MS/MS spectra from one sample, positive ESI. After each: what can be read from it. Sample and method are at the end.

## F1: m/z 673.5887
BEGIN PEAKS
673.588 <0.82> = C45H78NaO2+ precursor
369.351 <0.30> = C27H45+
305.245 <1.00> = C18H34NaO2+
287.271 <0.02>
273.257 <0.01>
259.242 <0.01>
257.227 <0.03>
247.241 <0.02>
243.211 <0.03>
233.224 <0.01>
229.195 <0.02>
219.210 <0.02>
215.179 <0.03>
205.192 <0.01>
203.180 <0.02>
201.163 <0.01>
189.163 <0.02>
187.147 <0.01>
175.148 <0.04> = C13H19+
165.164 <0.02>
163.148 <0.02>
161.132 <0.09> = C12H17+
149.132 <0.05> = C11H17+
147.117 <0.08> = C11H15+
135.117 <0.06> = C10H15+
133.101 <0.02>
123.116 <0.02>
121.101 <0.01>
111.117 <0.03>
109.101 <0.06> = C8H13+
107.086 <0.01>
97.101 <0.02>
95.085 <0.04> = C7H11+
END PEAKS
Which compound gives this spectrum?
Likely formula C45H78O2 ([M+Na]+, ion C45H78NaO2+). Likely class: Steroids and steroid derivatives. Retention 73.2 min.

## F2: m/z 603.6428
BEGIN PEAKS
585.634 <0.33> = C42H81+
536.292 <0.02>
347.365 <0.04>
333.353 <0.04>
319.336 <0.10> = C23H43+
305.314 <0.03>
291.304 <0.04>
277.288 <0.03>
265.249 <0.03>
232.817 <0.03>
165.164 <0.04>
157.907 <0.03>
154.851 <0.02>
137.132 <0.19> = C10H17+
125.133 <0.12> = C9H17+
123.117 <0.46> = C9H15+
121.101 <0.03>
111.117 <0.48> = C8H15+
109.101 <0.94> = C8H13+
97.101 <0.74> = C7H13+
95.085 <1.00> = C7H11+
END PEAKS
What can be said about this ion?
Likely formula C42H82O ([M+H]+, ion C42H83O+). Retention 73.0 min.

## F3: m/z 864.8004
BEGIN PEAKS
805.627 <0.01>
681.636 <0.04>
619.557 <0.02>
605.549 <0.12> = C39H73O4+
593.550 <0.07> = C38H73O4+
591.534 <1.00> = C38H71O4+
579.534 <0.26> = C37H71O4+
577.518 <0.64> = C37H69O4+
565.518 <0.71> = C36H69O4+
563.503 <0.42> = C36H67O4+
551.503 <0.17> = C35H67O4+
549.490 <0.02>
537.484 <0.02>
339.289 <0.02>
327.289 <0.03>
313.274 <0.04>
279.268 <0.03>
267.268 <0.02>
265.253 <0.09> = C18H33O+
253.252 <0.04>
251.237 <0.03>
247.242 <0.03>
239.237 <0.12> = C16H31O+
221.225 <0.02>
184.073 <0.11>
165.164 <0.01>
151.148 <0.03>
149.133 <0.04>
137.132 <0.05> = C10H17+
135.117 <0.05> = C10H15+
123.117 <0.10> = C9H15+
121.101 <0.05> = C9H13+
111.117 <0.05> = C8H15+
109.101 <0.15> = C8H13+
97.101 <0.09> = C7H13+
95.085 <0.19> = C7H11+
END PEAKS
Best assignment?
Lipid: TG 51:1 (C54H102O6, [M+NH4]+). Retention 71.5 min.

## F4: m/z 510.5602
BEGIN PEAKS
510.554 <0.13>
422.471 <0.02>
356.388 <0.10> = C23H50NO+
352.394 <0.07> = C24H50N+
340.394 <0.07> = C23H50N+
338.378 <0.09> = C23H48N+
310.347 <0.07> = C21H44N+
300.326 <1.00> = C19H42NO+
282.315 <0.13> = C19H40N+
272.295 <0.99> = C17H38NO+
188.199 <0.02>
END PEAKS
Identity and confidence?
Likely formula C34H72NO ([M]+, ion C34H72NO+). Retention 71.5 min.
Chance of each structure for C34H72NO [M]+: 14% CCCCCCCCCCCCCCCCC[N+](CCO)(CCCC)CCCCCCCCCCC (in silico); 86% not listed

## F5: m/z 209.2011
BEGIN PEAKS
209.201 <1.00> = C13H25N2+ precursor
191.180 <0.01>
191.143 <0.01>
182.190 <0.03> = C12H24N+
153.138 <0.01> = C9H17N2+
139.123 <0.01> = C8H15N2+
100.112 <0.04> = C6H14N+
END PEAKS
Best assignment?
Likely formula C13H24N2 ([M+H]+, ion C13H25N2+). Retention 74.7 min.

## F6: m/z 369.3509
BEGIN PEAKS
369.352 <1.00> = C27H45+ precursor
287.273 <0.05> = C21H35+
273.258 <0.03> = C20H33+
259.242 <0.06> = C19H31+
257.226 <0.04> = C19H29+
247.242 <0.03> = C18H31+
245.226 <0.02> = C18H29+
243.211 <0.06> = C18H27+
233.226 <0.04> = C17H29+
229.195 <0.03> = C17H25+
219.211 <0.02> = C16H27+
217.195 <0.02> = C16H25+
215.179 <0.05> = C16H23+
205.195 <0.02> = C15H25+
203.180 <0.04> = C15H23+
201.164 <0.03> = C15H21+
193.195 <0.02> = C14H25+
189.164 <0.04> = C14H21+
177.164 <0.02> = C13H21+
175.148 <0.06> = C13H19+
165.164 <0.01> = C12H21+
163.148 <0.02> = C12H19+
161.132 <0.12> = C12H17+
151.148 <0.01> = C11H19+
149.132 <0.05> = C11H17+
147.117 <0.14> = C11H15+
137.132 <0.01> = C10H17+
135.117 <0.09> = C10H15+
133.101 <0.02> = C10H13+
123.117 <0.04> = C9H15+
121.101 <0.03> = C9H13+
111.117 <0.02> = C8H15+
109.101 <0.06> = C8H13+
107.085 <0.01> = C8H11+
97.101 <0.02> = C7H13+
95.085 <0.04> = C7H11+
END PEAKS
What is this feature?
Ion formula C27H45+; adduct and structure open. Likely class: Steroids and steroid derivatives. Retention 72.2 min.

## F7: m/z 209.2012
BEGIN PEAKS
209.201 <1.00> = C13H25N2+ precursor
182.190 <0.07> = C12H24N+
166.159 <0.01> = C11H20N+
153.139 <0.02> = C9H17N2+
152.144 <0.01>
139.123 <0.04> = C8H15N2+
135.081 <0.01>
110.096 <0.01> = C7H12N+
107.085 <0.01> = C8H11+
100.112 <0.16> = C6H14N+
END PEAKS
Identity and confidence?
Likely formula C13H24N2 ([M+H]+, ion C13H25N2+). Retention 80.0 min.

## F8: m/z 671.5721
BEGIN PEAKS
671.573 <0.83> = C45H76NaO2+ precursor
369.352 <0.18> = C27H45+
303.229 <1.00> = C18H32NaO2+
287.273 <0.01>
259.243 <0.01>
243.211 <0.02>
229.196 <0.01>
217.195 <0.01>
215.179 <0.02>
201.164 <0.01>
189.163 <0.01>
175.148 <0.03>
163.148 <0.01>
161.132 <0.06> = C12H17+
149.132 <0.04>
147.117 <0.05>
137.132 <0.01>
135.117 <0.04>
133.101 <0.01>
123.116 <0.02>
121.101 <0.02> = C9H13+
111.117 <0.02>
109.101 <0.03>
97.101 <0.01>
95.085 <0.03>
END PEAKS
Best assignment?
C45H76O2, [M+Na]+: CE 18:2 or an isomer (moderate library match). (cholesteryl ester). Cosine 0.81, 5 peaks. Retention 72.5 min.

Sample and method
Source: Homo sapiens
Acquired on: LTQ Orbitrap Velos
Study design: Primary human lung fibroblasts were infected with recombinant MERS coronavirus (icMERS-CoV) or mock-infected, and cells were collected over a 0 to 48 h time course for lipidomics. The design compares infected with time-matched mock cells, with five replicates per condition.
Sample: material: primary lung fibroblasts; time: 12 h; treatment: mock infection (no virus); method: lipidomics LC-MS/MS, positive mode, HSS T3, LTQ Orbitrap Velos
Study: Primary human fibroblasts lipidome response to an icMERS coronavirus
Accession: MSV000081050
